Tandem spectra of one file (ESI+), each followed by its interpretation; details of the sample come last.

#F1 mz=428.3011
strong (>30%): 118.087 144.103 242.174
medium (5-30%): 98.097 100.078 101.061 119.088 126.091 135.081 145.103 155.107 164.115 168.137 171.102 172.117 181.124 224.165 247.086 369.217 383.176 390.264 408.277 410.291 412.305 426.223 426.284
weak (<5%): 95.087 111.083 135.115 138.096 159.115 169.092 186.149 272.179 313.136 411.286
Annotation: Composition C23H42NO6+; not identified further. Confidence 0.98. Observed at 4.3 min.
Assigned peaks: 410.291 C23H40NO5+; 242.174 C13H24NO3+; 224.165 C13H22NO2+; 186.149 C10H20NO2+; 181.124 C11H17O2+; 171.102 C9H15O3+; 155.107 C9H15O2+; 145.103 C11H13+; 144.103 C7H14NO2+; 135.081 C9H11O+; 126.091 C7H12NO+; 118.087 C5H12NO2+; 101.061 C5H9O2+; 100.078 C5H10NO+; 98.097 C6H12N+; 95.087 C7H11+

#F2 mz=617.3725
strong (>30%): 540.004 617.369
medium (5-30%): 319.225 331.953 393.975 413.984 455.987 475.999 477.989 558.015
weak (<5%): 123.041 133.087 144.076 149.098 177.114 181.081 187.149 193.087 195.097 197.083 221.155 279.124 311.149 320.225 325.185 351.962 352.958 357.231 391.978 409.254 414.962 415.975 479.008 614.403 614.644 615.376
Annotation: No confident match or formula. Observed at 7.0 min.

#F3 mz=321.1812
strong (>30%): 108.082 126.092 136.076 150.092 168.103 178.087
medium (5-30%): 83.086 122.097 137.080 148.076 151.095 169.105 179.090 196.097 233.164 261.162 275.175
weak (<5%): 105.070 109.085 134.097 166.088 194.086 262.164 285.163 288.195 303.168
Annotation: Ion C17H25N2O4+, likely [M+H]+ of C17H24N2O4; structure open. Confidence 0.90. Observed at 4.0 min.
Assigned peaks: 275.175 C16H23N2O2+; 261.162 C15H21N2O2+; 233.164 C14H21N2O+; 196.097 C10H14NO3+; 178.087 C10H12NO2+; 168.103 C9H14NO2+; 150.092 C9H12NO+; 148.076 C9H10NO+; 136.076 C8H10NO+; 134.097 C9H12N+; 126.092 C7H12NO+; 122.097 C8H12N+; 108.082 C7H10N+; 83.086 C6H11+

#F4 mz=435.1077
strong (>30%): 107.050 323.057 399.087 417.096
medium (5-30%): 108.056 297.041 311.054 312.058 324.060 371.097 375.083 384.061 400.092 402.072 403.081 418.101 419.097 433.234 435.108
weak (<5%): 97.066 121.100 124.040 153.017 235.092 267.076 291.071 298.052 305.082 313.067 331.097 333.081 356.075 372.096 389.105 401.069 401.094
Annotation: Ion C24H19O8+, likely [M+H]+ of C24H18O8; structure open. Confidence 0.93. Observed at 4.1 min.
Assigned peaks: 435.108 precursor; 417.096 C24H17O7+; 403.081 C23H15O7+; 401.069 C23H13O7+; 399.087 C24H15O6+; 371.097 C23H15O5+; 333.081 C20H13O5+; 323.057 C18H11O6+; 311.054 C17H11O6+; 297.041 C16H9O6+; 107.050 C7H7O+

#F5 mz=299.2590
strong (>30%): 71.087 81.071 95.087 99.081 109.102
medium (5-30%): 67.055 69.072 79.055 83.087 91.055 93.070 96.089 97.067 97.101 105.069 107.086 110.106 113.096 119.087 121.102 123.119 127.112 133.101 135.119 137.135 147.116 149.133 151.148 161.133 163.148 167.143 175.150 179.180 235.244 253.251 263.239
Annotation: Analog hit: FA 18:1;O2 | [M+H-H2O]+ | delta +2.0157 | +H2. That gives C18H35O3+. Most simply two more hydrogens (a reduced form), position undetermined. The scaffold is a hypothesis. Observed at 7.2 min.
Assigned peaks: 263.239 C18H31O+; 163.148 C12H19+; 161.133 C12H17+; 151.148 C11H19+; 149.133 C11H17+; 147.116 C11H15+; 137.135 C10H17+; 135.119 C10H15+; 133.101 C10H13+; 127.112 C8H15O+; 123.119 C9H15+; 121.102 C9H13+; 119.087 C9H11+; 113.096 C7H13O+; 109.102 C8H13+; 107.086 C8H11+; 105.069 C8H9+; 99.081 C6H11O+; 97.101 C7H13+; 97.067 C6H9O+; 95.087 C7H11+; 93.070 C7H9+; 91.055 C7H7+; 83.087 C6H11+; 81.071 C6H9+; 79.055 C6H7+; 71.087 C5H11+; 69.072 C5H9+; 67.055 C5H7+

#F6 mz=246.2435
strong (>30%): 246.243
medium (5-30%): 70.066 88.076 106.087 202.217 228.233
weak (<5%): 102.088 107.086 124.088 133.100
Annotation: Composition C14H32NO2+; not identified further. Confidence 1.00. Observed at 4.6 min.
Assigned peaks: 246.243 precursor; 228.233 C14H30NO+; 202.217 C12H28NO+; 107.086 C8H11+

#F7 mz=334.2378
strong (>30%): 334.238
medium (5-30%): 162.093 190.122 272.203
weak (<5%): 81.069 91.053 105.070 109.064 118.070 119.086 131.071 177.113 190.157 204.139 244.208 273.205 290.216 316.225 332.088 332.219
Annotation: Composition C20H32NO3+; not identified further. Confidence 1.00. Observed at 4.3 min.
Assigned peaks: 334.238 precursor; 316.225 C20H30NO2+; 290.216 C18H28NO2+; 272.203 C18H26NO+; 244.208 C17H26N+; 204.139 C13H18NO+; 190.122 C12H16NO+; 162.093 C10H12NO+; 131.071 C6H11O3+; 119.086 C9H11+; 109.064 C7H9O+; 105.070 C8H9+; 91.053 C7H7+; 81.069 C6H9+

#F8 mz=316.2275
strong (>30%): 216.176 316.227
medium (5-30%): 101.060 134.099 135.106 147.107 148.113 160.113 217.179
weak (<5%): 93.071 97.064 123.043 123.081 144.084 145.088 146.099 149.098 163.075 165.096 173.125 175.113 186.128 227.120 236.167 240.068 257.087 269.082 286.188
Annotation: Composition C20H30NO2+; not identified further. Confidence 0.99. Observed at 4.1 min.
Assigned peaks: 316.227 precursor; 216.176 C15H22N+; 186.128 C13H16N+; 160.113 C11H14N+; 148.113 C10H14N+; 134.099 C9H12N+; 101.060 C5H9O2+

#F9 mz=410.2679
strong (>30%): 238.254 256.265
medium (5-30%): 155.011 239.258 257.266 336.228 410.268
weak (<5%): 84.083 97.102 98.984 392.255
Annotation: Lipid LPE O-14:1 (C19H40NO6P, [M+H]+); chains and positions are not fixed. Confidence 0.93. Observed at 6.0 min.
Assigned peaks: 410.268 precursor; 392.255 C19H39NO5P+; 336.228 C16H35NO4P+; 256.265 C16H34NO+; 238.254 C16H32N+; 155.011 C3H8O5P+; 98.984 H4O4P+; 84.083 C5H10N+

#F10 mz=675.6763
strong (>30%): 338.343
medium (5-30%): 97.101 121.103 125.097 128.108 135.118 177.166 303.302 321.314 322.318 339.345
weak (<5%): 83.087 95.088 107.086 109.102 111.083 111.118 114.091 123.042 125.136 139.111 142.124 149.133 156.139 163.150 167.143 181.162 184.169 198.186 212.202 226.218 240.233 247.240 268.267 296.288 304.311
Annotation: Composition C44H87N2O2+; not identified further. Class: Fatty Acyls. Confidence 0.99. Observed at 9.2 min.
Assigned peaks: 338.343 C22H44NO+; 321.314 C22H41O+; 303.302 C17H39N2O2+; 226.218 C14H28NO+; 184.169 C11H22NO+; 177.166 C13H21+; 163.150 C12H19+; 156.139 C9H18NO+; 149.133 C11H17+; 135.118 C10H15+; 128.108 C7H14NO+; 125.097 C8H13O+; 121.103 C9H13+; 114.091 C6H12NO+; 111.118 C8H15+; 109.102 C8H13+; 97.101 C7H13+

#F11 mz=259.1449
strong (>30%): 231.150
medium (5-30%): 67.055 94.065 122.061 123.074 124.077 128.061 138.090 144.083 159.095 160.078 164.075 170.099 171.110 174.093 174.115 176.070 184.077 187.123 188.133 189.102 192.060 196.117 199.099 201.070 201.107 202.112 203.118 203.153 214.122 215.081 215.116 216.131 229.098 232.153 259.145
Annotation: Composition C15H19N2O2+; not identified further. Confidence 0.96. Observed at 4.6 min.
Assigned peaks: 259.145 precursor; 231.150 C14H19N2O+; 229.098 C13H13N2O2+; 215.081 C12H11N2O2+; 214.122 C14H16NO+; 203.118 C12H15N2O+; 189.102 C11H13N2O+; 187.123 C12H15N2+; 184.077 C12H10NO+; 176.070 C10H10NO2+; 174.093 C11H12NO+; 170.099 C12H12N+; 160.078 C10H10NO+; 144.083 C10H10N+; 124.077 C7H10NO+; 122.061 C7H8NO+; 94.065 C6H8N+; 67.055 C5H7+

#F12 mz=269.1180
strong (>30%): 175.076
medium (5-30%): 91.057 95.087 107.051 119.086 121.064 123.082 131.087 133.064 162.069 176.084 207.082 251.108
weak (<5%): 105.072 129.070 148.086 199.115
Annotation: Composition C17H17O3+; not identified further. Confidence 1.00. Observed at 4.4 min.
Assigned peaks: 251.108 C17H15O2+; 207.082 C15H11O+; 199.115 C14H15O+; 175.076 C11H11O2+; 133.064 C9H9O+; 131.087 C10H11+; 129.070 C10H9+; 123.082 C8H11O+; 121.064 C8H9O+; 119.086 C9H11+; 107.051 C7H7O+; 95.087 C7H11+
Possible structures (probability): Diphenolic acid, CC(CCC(=O)O)(c1ccc(O)cc1)c1ccc(O)cc1 as [M+H-H2O]+ 0.29; CC(=O)C(=Cc1ccc(O)cc1)Cc1ccc(O)cc1 as [M+H]+ 0.06; something else 0.65

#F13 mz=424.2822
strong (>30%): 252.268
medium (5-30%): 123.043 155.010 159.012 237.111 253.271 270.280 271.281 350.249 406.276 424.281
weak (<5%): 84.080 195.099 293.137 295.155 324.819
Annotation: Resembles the [M+H]+ spectrum of LPE O-18:1 (m/z 466.3292); the precursor differs by -C3H6. So [M+H]+ of C20H42NO6P. Treat the relationship as a lead only. Observed at 6.3 min.
Assigned peaks: 424.281 precursor; 350.249 C17H37NO4P+; 270.280 C17H36NO+; 252.268 C17H34N+; 155.010 C3H8O5P+; 84.080 C5H10N+

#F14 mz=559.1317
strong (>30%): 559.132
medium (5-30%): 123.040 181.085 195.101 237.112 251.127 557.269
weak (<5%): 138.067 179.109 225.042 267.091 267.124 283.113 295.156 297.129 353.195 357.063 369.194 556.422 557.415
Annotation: No confident match or formula. Observed at 8.3 min.

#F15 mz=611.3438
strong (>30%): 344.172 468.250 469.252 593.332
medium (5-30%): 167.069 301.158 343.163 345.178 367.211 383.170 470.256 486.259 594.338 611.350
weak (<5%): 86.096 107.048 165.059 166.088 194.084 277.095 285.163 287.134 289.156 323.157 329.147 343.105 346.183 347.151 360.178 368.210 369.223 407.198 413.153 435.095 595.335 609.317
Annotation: Ion C33H47N4O7+, likely [M+H]+ of C33H46N4O7; structure open. Class: Tetrapyrroles and derivatives. Confidence 0.95. Observed at 4.1 min.
Assigned peaks: 611.350 precursor; 593.332 C33H45N4O6+; 486.259 C26H36N3O6+; 468.250 C26H34N3O5+; 344.172 C16H26NO7+; 343.163 C14H23N4O6+; 289.156 C16H21N2O3+; 277.095 C12H13N4O4+
Possible structures for C33H46N4O7 [M+H]+ (probability): CCC1C(C=C2NC(Cc3[nH]c(CC4NC(=O)C(C(C)O)=C4C)c(C)c3CCC(=O)O)=C(CCC(=O)O)C2C)NC(=O)C1C 0.06; CC=C1C(O)NC(Cc2[nH]c(C=c3[nH]c(=C(O)C4NC(=O)C(C)C4CC)c(C)c3CCC(=O)O)c(CCC(=O)O)c2C)C1C 0.06; something else 0.88

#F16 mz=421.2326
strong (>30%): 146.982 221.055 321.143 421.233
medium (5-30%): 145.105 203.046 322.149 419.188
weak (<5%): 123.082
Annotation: Ion C18H39NaO7P+, likely [M+Na]+ of C18H39O7P; structure open. Class: Organic phosphoric acids and derivatives. Confidence 0.98. Observed at 6.7 min.
Assigned peaks: 421.233 precursor; 321.143 C12H27NaO6P+; 146.982 C2H5NaO4P+; 123.082 C8H11O+
Possible structures for C18H39O7P [M+Na]+ (probability): Tri(butoxyethyl)phosphate, CCCCOCCOP(=O)(OCCOCCCC)OCCOCCCC 0.17; something else 0.83

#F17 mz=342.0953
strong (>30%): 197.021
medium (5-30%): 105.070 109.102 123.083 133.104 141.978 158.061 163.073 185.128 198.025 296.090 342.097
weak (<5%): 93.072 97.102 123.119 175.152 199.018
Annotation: Ion C14H20N3O3S2+, likely [M+H]+ of C14H19N3O3S2; structure open. Class: Carboxylic acids and derivatives. Confidence 0.91. Observed at 4.6 min.
Assigned peaks: 342.097 precursor; 296.090 C13H18N3OS2+; 199.018 C7H7N2O3S+; 197.021 C8H9N2S2+; 185.128 C9H17N2O2+; 158.061 C10H8NO+; 141.978 C5H4NS2+; 123.119 C9H15+; 123.083 C8H11O+; 109.102 C8H13+; 105.070 C8H9+; 97.102 C7H13+; 93.072 C7H9+
Possible structures for C14H19N3O3S2 [M+H]+ (probability): CCc1nc(C2=NC(C(=O)NC(C(=O)O)C(C)C)CS2)cs1 (in silico) 0.11; something else 0.89

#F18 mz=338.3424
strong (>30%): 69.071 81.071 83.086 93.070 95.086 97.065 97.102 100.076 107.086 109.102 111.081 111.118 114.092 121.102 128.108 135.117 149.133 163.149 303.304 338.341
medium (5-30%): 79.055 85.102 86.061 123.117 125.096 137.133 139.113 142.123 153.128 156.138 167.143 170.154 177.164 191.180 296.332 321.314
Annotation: C22H43NO, seen as [M+H]+: FA 22:1 amide. (fatty acid amide). Observed at 9.1 min.
Assigned peaks: 338.341 precursor; 321.314 C22H41O+; 303.304 C22H39+; 177.164 C13H21+; 170.154 C10H20NO+; 167.143 C11H19O+; 163.149 C12H19+; 156.138 C9H18NO+; 153.128 C10H17O+; 149.133 C11H17+; 142.123 C8H16NO+; 139.113 C9H15O+; 137.133 C10H17+; 135.117 C10H15+; 128.108 C7H14NO+; 125.096 C8H13O+; 123.117 C9H15+; 121.102 C9H13+; 114.092 C6H12NO+; 111.118 C8H15+; 111.081 C7H11O+; 109.102 C8H13+; 107.086 C8H11+; 100.076 C5H10NO+; 97.102 C7H13+; 97.065 C6H9O+; 95.086 C7H11+; 93.070 C7H9+; 86.061 C4H8NO+; 85.102 C6H13+; 83.086 C6H11+; 81.071 C6H9+; 69.071 C5H9+

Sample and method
Sample origin: Ceratotherium simum simum
MS platform: maXis
Preparation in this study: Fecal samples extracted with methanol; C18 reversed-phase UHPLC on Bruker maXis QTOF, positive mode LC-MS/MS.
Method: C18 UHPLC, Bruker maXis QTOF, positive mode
Extract: methanol
Material: feces
Study: SD Zoo - Rhino fecal samples 2019 - QTOF
